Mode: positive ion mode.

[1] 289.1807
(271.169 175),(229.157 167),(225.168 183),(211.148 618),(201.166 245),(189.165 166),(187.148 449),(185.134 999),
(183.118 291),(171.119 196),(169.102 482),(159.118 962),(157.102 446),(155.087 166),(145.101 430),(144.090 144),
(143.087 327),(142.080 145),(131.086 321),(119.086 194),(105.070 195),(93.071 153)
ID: The ion is C18H25O3+. (p = 0.99). Retention 3.5 min.
Ranked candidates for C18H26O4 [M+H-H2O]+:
Compactin diol lactone, CC1C=CC2=CCCC(O)C2C1CCC1CC(O)CC(=O)O1: 0.10
CC1C=C2C=CCC(CCC3CC(O)CC(=O)O3)C2C(O)C1: 0.07
other: 0.83

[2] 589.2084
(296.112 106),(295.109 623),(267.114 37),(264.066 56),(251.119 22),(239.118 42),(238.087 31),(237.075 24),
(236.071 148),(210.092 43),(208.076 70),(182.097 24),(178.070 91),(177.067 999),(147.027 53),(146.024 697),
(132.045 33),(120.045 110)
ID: The ion is C34H29N4O6+. Likely class: Benzodiazepines. (p = 0.93). Retention 3.6 min.

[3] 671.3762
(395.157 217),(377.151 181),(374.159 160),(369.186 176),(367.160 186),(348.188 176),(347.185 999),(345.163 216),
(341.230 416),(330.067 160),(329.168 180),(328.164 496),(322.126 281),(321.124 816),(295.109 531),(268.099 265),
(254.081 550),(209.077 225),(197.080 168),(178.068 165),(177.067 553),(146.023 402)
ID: Not annotated. Retention 3.6 min.

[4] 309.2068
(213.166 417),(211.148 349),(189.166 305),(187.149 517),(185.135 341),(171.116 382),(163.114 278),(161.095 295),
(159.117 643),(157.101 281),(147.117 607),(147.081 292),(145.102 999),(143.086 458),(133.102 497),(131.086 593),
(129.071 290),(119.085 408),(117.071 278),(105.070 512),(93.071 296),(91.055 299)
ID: The ion is C18H29O4+. (p = 1.00). Retention 3.7 min.

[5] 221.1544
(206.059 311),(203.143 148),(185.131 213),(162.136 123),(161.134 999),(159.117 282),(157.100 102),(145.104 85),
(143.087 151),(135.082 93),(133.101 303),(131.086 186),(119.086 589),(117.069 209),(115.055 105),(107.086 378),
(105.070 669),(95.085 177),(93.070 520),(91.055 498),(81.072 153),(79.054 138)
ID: The ion is C14H21O2+. (p = 1.00). Retention 3.7 min.

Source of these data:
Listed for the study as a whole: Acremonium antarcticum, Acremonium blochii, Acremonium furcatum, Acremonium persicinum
Acquired on: impact HD
Study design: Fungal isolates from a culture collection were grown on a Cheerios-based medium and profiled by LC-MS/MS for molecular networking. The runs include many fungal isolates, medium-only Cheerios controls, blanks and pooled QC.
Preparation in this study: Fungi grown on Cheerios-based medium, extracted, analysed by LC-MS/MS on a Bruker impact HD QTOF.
Medium: Cheerios-based medium
Method: LC-MS/MS, Bruker impact HD
Study: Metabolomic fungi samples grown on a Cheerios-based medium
